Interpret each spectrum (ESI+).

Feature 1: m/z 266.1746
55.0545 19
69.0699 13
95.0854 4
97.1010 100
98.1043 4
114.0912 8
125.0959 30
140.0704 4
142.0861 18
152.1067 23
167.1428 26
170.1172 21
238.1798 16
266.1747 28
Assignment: Composition C15H24NO3+; not identified further. Confidence 0.99. It comes off at 241 s.
Peaks: 55.0545: C4H7+; 69.0699: C5H9+; 97.1010: C7H13+; 114.0912: C6H12NO+; 125.0959: C8H13O+; 142.0861: C7H12NO2+; 152.1067: C9H14NO+; 167.1428: C11H19O+; 170.1172: C9H16NO2+; 238.1798: C14H24NO2+; 266.1747: C15H24NO3+ (precursor)

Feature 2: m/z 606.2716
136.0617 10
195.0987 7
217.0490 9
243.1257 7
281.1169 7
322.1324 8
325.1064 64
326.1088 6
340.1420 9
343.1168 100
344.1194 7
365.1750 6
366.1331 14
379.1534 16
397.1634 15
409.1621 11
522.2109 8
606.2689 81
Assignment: Unknown. It comes off at 244 s.

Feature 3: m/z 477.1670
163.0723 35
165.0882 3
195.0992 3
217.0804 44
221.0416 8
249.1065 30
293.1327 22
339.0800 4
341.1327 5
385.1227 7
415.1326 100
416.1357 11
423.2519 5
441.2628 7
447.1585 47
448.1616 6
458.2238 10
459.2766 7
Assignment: Unassigned. It comes off at 245 s.

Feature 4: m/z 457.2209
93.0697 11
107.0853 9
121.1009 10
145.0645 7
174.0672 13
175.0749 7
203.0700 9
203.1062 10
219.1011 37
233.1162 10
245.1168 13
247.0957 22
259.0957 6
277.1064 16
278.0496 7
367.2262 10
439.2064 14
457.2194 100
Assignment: Composition C26H33O7+; not identified further. Confidence 0.99. It comes off at 246 s.
Peaks: 93.0697: C7H9+; 107.0853: C8H11+; 121.1009: C9H13+; 145.0645: C10H9O+; 174.0672: C11H10O2+•; 175.0749: C11H11O2+; 203.0700: C12H11O3+; 203.1062: C13H15O2+; 219.1011: C13H15O3+; 233.1162: C14H17O3+; 245.1168: C15H17O3+; 247.0957: C14H15O4+; 259.0957: C15H15O4+; 277.1064: C15H17O5+; 367.2262: C24H31O3+; 457.2194: C26H33O7+ (precursor)

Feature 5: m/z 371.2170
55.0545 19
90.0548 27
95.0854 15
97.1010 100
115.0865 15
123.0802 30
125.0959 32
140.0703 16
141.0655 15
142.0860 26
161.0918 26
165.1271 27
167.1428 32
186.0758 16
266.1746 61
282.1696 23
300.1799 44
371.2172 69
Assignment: Tentative composition C18H31N2O6+. Another ion of the same compound would help confirm this. Confidence 0.70. It comes off at 247 s.
Peaks: 55.0545: C4H7+; 90.0548: C3H8NO2+; 95.0854: C7H11+; 97.1010: C7H13+; 115.0865: C5H11N2O+; 123.0802: C8H11O+; 125.0959: C8H13O+; 140.0703: C7H10NO2+; 141.0655: C6H9N2O2+; 142.0860: C7H12NO2+; 161.0918: C6H13N2O3+; 165.1271: C11H17O+; 167.1428: C11H19O+; 186.0758: C8H12NO4+; 266.1746: C15H24NO3+; 282.1696: C15H24NO4+; 300.1799: C15H26NO5+; 371.2172: C18H31N2O6+ (precursor)

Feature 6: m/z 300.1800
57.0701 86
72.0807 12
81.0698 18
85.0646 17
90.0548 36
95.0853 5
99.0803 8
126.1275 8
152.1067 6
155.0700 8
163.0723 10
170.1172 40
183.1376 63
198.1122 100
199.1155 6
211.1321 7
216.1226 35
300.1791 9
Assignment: Composition C15H26NO5+; not identified further. Likely class: Carboxylic acids and derivatives. Confidence 0.99. It comes off at 249 s.
Peaks: 57.0701: C4H9+; 72.0807: C4H10N+; 81.0698: C6H9+; 85.0646: C5H9O+; 90.0548: C3H8NO2+; 95.0853: C7H11+; 99.0803: C6H11O+; 126.1275: C8H16N+; 152.1067: C9H14NO+; 155.0700: C8H11O3+; 170.1172: C9H16NO2+; 183.1376: C11H19O2+; 198.1122: C10H16NO3+; 211.1321: C12H19O3+; 216.1226: C10H18NO4+; 300.1791: C15H26NO5+ (precursor)

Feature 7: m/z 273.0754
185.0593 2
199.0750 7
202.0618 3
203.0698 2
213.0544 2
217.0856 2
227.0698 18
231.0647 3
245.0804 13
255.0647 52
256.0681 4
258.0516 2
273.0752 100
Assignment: Composition C15H13O5+; not identified further. Confidence 1.00. It comes off at 249 s.
Peaks: 199.0750: C13H11O2+; 217.0856: C13H13O3+; 227.0698: C14H11O3+; 231.0647: C13H11O4+; 245.0804: C14H13O4+; 255.0647: C15H11O4+; 273.0752: C15H13O5+ (precursor)

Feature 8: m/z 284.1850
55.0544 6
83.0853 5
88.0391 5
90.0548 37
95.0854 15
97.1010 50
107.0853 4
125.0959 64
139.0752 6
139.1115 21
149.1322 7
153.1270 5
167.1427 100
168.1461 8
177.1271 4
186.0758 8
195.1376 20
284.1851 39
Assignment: Composition C15H26NO4+; not identified further. Likely class: Carboxylic acids and derivatives. Confidence 0.98. It comes off at 251 s.
Peaks: 55.0544: C4H7+; 83.0853: C6H11+; 88.0391: C3H6NO2+; 90.0548: C3H8NO2+; 95.0854: C7H11+; 97.1010: C7H13+; 107.0853: C8H11+; 125.0959: C8H13O+; 139.0752: C8H11O2+; 139.1115: C9H15O+; 149.1322: C11H17+; 153.1270: C10H17O+; 167.1427: C11H19O+; 177.1271: C12H17O+; 186.0758: C8H12NO4+; 195.1376: C12H19O2+; 284.1851: C15H26NO4+ (precursor)

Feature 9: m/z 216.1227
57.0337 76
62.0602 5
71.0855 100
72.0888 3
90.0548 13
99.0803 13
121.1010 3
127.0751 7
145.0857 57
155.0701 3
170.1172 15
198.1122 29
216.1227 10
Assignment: Composition C10H18NO4+; not identified further. Likely class: Carboxylic acids and derivatives. Confidence 1.00. It comes off at 251 s.
Peaks: 57.0337: C3H5O+; 62.0602: C2H8NO+; 71.0855: C5H11+; 90.0548: C3H8NO2+; 99.0803: C6H11O+; 127.0751: C7H11O2+; 145.0857: C7H13O3+; 170.1172: C9H16NO2+; 198.1122: C10H16NO3+; 216.1227: C10H18NO4+ (precursor)

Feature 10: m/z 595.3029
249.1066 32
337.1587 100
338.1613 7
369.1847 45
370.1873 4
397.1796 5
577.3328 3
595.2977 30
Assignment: Unknown. It comes off at 252 s.

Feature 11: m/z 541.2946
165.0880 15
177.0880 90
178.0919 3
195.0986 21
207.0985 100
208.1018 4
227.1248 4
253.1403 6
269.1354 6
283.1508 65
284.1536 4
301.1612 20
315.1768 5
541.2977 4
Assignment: Unassigned. It comes off at 252 s.

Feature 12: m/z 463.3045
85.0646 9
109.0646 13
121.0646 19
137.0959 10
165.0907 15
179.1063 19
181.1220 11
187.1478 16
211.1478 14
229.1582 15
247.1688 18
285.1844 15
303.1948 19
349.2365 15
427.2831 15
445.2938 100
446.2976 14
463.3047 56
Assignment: Composition C27H43O6+; not identified further. Confidence 1.00. It comes off at 253 s.
Peaks: 85.0646: C5H9O+; 109.0646: C7H9O+; 121.0646: C8H9O+; 137.0959: C9H13O+; 165.0907: C10H13O2+; 179.1063: C11H15O2+; 181.1220: C11H17O2+; 187.1478: C14H19+; 211.1478: C16H19+; 229.1582: C16H21O+; 247.1688: C16H23O2+; 285.1844: C19H25O2+; 303.1948: C19H27O3+; 349.2365: C21H33O4+; 427.2831: C27H39O4+; 445.2938: C27H41O5+; 463.3047: C27H43O6+ (precursor)

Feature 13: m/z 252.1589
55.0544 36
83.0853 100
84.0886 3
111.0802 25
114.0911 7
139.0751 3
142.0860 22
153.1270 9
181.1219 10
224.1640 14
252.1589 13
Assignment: Composition C14H22NO3+; not identified further. Confidence 0.99. It comes off at 255 s.
Peaks: 55.0544: C4H7+; 83.0853: C6H11+; 111.0802: C7H11O+; 114.0911: C6H12NO+; 142.0860: C7H12NO2+; 153.1270: C10H17O+; 181.1219: C11H17O2+; 224.1640: C13H22NO2+; 252.1589: C14H22NO3+ (precursor)

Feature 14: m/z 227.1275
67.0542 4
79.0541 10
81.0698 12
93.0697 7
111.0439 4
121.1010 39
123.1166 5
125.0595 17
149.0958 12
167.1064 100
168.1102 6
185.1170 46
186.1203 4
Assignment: Composition C12H19O4+; not identified further. Confidence 1.00. It comes off at 255 s.
Peaks: 67.0542: C5H7+; 79.0541: C6H7+; 81.0698: C6H9+; 93.0697: C7H9+; 111.0439: C6H7O2+; 121.1010: C9H13+; 123.1166: C9H15+; 125.0595: C7H9O2+; 149.0958: C10H13O+; 167.1064: C10H15O2+; 185.1170: C10H17O3+

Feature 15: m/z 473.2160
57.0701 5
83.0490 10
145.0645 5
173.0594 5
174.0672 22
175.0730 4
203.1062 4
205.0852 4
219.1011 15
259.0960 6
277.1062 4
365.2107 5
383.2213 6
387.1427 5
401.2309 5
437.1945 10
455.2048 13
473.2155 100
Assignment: Composition C26H33O8+; not identified further. Confidence 0.94. It comes off at 256 s.
Peaks: 57.0701: C4H9+; 83.0490: C5H7O+; 145.0645: C10H9O+; 173.0594: C11H9O2+; 174.0672: C11H10O2+•; 203.1062: C13H15O2+; 205.0852: C12H13O3+; 219.1011: C13H15O3+; 259.0960: C15H15O4+; 277.1062: C15H17O5+; 365.2107: C24H29O3+; 383.2213: C24H31O4+; 387.1427: C21H23O7+; 401.2309: C24H33O5+; 437.1945: C26H29O6+; 455.2048: C26H31O7+; 473.2155: C26H33O8+ (precursor)

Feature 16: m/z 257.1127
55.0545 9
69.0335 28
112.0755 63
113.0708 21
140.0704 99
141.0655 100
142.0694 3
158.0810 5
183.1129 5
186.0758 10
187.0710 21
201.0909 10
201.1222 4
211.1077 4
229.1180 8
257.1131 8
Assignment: Composition C11H17N2O5+; not identified further. Confidence 0.98. It comes off at 257 s.
Peaks: 55.0545: C4H7+; 69.0335: C4H5O+; 112.0755: C6H10NO+; 113.0708: C5H9N2O+; 140.0704: C7H10NO2+; 141.0655: C6H9N2O2+; 158.0810: C7H12NO3+; 183.1129: C9H15N2O2+; 186.0758: C8H12NO4+; 187.0710: C7H11N2O4+; 201.1222: C9H17N2O3+; 229.1180: C10H17N2O4+; 257.1131: C11H17N2O5+ (precursor)

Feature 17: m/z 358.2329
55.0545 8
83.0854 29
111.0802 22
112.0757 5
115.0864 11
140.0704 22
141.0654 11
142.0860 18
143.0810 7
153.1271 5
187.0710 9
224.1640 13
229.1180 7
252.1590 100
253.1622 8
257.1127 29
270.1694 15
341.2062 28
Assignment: C17H32N3O5+; most likely C17H28N2O5 as [M+NH4]+. No structure assigned. Confidence 0.81. It comes off at 257 s.
Peaks: 55.0545: C4H7+; 83.0854: C6H11+; 111.0802: C7H11O+; 112.0757: C6H10NO+; 115.0864: C5H11N2O+; 140.0704: C7H10NO2+; 141.0654: C6H9N2O2+; 142.0860: C7H12NO2+; 143.0810: C6H11N2O2+; 153.1271: C10H17O+; 187.0710: C7H11N2O4+; 224.1640: C13H22NO2+; 229.1180: C10H17N2O4+; 252.1590: C14H22NO3+; 257.1127: C11H17N2O5+; 270.1694: C14H24NO4+; 341.2062: C17H29N2O5+

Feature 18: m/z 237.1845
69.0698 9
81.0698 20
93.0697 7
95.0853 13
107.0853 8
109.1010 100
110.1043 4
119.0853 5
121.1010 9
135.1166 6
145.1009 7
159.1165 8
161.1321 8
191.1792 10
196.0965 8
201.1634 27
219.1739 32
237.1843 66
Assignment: C15H25O2+; most likely C15H24O2 as [M+H]+. No structure assigned. Confidence 0.84. It comes off at 257 s.
Peaks: 69.0698: C5H9+; 81.0698: C6H9+; 93.0697: C7H9+; 95.0853: C7H11+; 107.0853: C8H11+; 109.1010: C8H13+; 119.0853: C9H11+; 121.1010: C9H13+; 135.1166: C10H15+; 159.1165: C12H15+; 161.1321: C12H17+; 191.1792: C14H23+; 201.1634: C15H21+; 219.1739: C15H23O+; 237.1843: C15H25O2+ (precursor)

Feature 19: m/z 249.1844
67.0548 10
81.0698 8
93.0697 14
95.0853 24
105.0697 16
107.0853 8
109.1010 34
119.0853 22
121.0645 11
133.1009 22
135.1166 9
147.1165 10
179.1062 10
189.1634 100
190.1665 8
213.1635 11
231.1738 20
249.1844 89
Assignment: Composition C16H25O2+; not identified further. Confidence 1.00. It comes off at 258 s.
Peaks: 67.0548: C5H7+; 81.0698: C6H9+; 93.0697: C7H9+; 95.0853: C7H11+; 105.0697: C8H9+; 107.0853: C8H11+; 109.1010: C8H13+; 119.0853: C9H11+; 121.0645: C8H9O+; 133.1009: C10H13+; 135.1166: C10H15+; 147.1165: C11H15+; 179.1062: C11H15O2+; 189.1634: C14H21+; 213.1635: C16H21+; 231.1738: C16H23O+; 249.1844: C16H25O2+ (precursor)

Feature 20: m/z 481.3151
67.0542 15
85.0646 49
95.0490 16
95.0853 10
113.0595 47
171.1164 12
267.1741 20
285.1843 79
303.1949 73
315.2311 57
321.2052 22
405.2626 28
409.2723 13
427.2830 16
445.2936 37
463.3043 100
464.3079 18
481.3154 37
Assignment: Composition C27H45O7+; not identified further. Likely class: Steroids and steroid derivatives. Confidence 1.00. It comes off at 258 s.
Peaks: 67.0542: C5H7+; 85.0646: C5H9O+; 95.0490: C6H7O+; 95.0853: C7H11+; 113.0595: C6H9O2+; 171.1164: C13H15+; 303.1949: C19H27O3+; 315.2311: C21H31O2+; 321.2052: C19H29O4+; 405.2626: C24H37O5+; 409.2723: C27H37O3+; 427.2830: C27H39O4+; 445.2936: C27H41O5+; 463.3043: C27H43O6+; 481.3154: C27H45O7+ (precursor)

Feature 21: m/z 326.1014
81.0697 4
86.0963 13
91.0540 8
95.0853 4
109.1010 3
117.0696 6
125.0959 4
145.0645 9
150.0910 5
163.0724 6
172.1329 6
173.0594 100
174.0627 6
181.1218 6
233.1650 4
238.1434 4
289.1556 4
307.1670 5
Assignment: Composition C18H16NO5+; not identified further. Confidence 1.00. It comes off at 259 s.
Peaks: 91.0540: C7H7+; 117.0696: C9H9+; 145.0645: C10H9O+; 173.0594: C11H9O2+

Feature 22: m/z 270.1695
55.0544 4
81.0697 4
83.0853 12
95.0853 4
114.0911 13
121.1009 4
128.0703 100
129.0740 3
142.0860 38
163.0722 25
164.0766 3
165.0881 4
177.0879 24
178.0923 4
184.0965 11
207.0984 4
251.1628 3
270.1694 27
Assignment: Composition C14H24NO4+; not identified further. Confidence 0.91. It comes off at 259 s.
Peaks: 55.0544: C4H7+; 83.0853: C6H11+; 114.0911: C6H12NO+; 128.0703: C6H10NO2+; 142.0860: C7H12NO2+; 184.0965: C9H14NO3+; 270.1694: C14H24NO4+ (precursor)

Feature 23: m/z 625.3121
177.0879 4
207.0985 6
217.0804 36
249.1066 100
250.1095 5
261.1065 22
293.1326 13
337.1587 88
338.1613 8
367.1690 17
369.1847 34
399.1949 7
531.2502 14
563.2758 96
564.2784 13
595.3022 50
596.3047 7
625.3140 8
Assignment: Not annotated. It comes off at 259 s.

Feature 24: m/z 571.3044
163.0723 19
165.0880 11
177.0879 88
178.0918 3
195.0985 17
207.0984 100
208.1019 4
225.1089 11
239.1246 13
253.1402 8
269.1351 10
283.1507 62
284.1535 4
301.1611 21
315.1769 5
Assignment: Unassigned. It comes off at 260 s.

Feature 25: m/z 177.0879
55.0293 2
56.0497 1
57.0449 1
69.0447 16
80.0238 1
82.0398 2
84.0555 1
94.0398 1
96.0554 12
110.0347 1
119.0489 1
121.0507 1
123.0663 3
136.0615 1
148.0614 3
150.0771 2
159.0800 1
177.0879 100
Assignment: Composition C7H9N6+; not identified further. Confidence 0.99. It comes off at 260 s.
Peaks: 55.0293: C2H3N2+; 56.0497: C3H6N+; 57.0449: C2H5N2+; 69.0447: C3H5N2+; 80.0238: C3H2N3+; 82.0398: C3H4N3+; 84.0555: C3H6N3+; 94.0398: C4H4N3+; 96.0554: C4H6N3+; 121.0507: C5H5N4+; 123.0663: C5H7N4+; 136.0615: C5H6N5+; 148.0614: C6H6N5+; 150.0771: C6H8N5+; 177.0879: C7H9N6+ (precursor)

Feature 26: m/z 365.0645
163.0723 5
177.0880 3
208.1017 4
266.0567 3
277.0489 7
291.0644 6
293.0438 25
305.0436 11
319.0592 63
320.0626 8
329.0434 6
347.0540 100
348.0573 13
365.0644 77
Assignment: C20H13O7+; most likely C20H12O7 as [M+H]+. No structure assigned. Confidence 0.97. It comes off at 260 s.
Peaks: 277.0489: C17H9O4+; 291.0644: C18H11O4+; 293.0438: C17H9O5+; 319.0592: C19H11O5+; 347.0540: C20H11O6+; 365.0644: C20H13O7+ (precursor)

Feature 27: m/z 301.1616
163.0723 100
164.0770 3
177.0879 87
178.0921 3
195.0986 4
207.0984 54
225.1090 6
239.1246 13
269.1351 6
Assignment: C11H21N6O4+; most likely C11H20N6O4 as [M+H]+. No structure assigned. Confidence 0.91. It comes off at 261 s.
Ranked candidates: 0.18 COCNc1nc(N(CO)COC)nc(N(CO)COC)n1 as [M+H-H2O]+; 0.07 COCNc1nc(NC(C)=O)nc(N(COC)COC)n1 as [M+H]+; 0.06 COCN(CO)c1nc(NCO)nc(N(COC)COC)n1 as [M+H-H2O]+; 0.04 COCNc1nc(N(C)COC)nc(N(C=O)COC)n1 as [M+H]+; 0.65 none of these
Peaks: 163.0723: C6H7N6+; 207.0984: C8H11N6O+; 225.1090: C8H13N6O2+; 239.1246: C9H15N6O2+; 269.1351: C10H17N6O3+

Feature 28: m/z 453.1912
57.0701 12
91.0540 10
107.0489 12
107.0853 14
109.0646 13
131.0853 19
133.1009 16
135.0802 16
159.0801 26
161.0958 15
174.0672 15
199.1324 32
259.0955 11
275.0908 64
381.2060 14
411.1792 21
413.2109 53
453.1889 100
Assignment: Composition C26H29O7+; not identified further. Confidence 0.99. It comes off at 263 s.
Peaks: 57.0701: C4H9+; 91.0540: C7H7+; 107.0489: C7H7O+; 107.0853: C8H11+; 109.0646: C7H9O+; 131.0853: C10H11+; 133.1009: C10H13+; 135.0802: C9H11O+; 159.0801: C11H11O+; 161.0958: C11H13O+; 174.0672: C11H10O2+•; 199.1324: C11H19O3+; 259.0955: C15H15O4+; 275.0908: C15H15O5+; 381.2060: C24H29O4+; 411.1792: C24H27O6+; 453.1889: C26H29O7+ (precursor)

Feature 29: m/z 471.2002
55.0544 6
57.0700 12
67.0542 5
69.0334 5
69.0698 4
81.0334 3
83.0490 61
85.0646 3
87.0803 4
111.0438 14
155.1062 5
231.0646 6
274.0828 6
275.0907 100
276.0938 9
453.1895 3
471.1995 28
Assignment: Composition C26H31O8+; not identified further. Confidence 0.98. It comes off at 263 s.
Peaks: 55.0544: C4H7+; 57.0700: C4H9+; 67.0542: C5H7+; 69.0334: C4H5O+; 69.0698: C5H9+; 83.0490: C5H7O+; 87.0803: C5H11O+; 111.0438: C6H7O2+; 155.1062: C9H15O2+; 231.0646: C13H11O4+; 275.0907: C15H15O5+; 471.1995: C26H31O8+ (precursor)

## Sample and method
Sample origin: Alternaria
Acquired on: Q Exactive
Preparation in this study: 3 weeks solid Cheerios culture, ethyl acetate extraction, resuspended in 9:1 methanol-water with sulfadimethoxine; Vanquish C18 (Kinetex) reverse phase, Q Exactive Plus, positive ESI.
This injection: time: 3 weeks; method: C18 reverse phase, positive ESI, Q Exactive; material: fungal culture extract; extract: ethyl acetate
Project: Chemical and Genetic Fungal Diversity
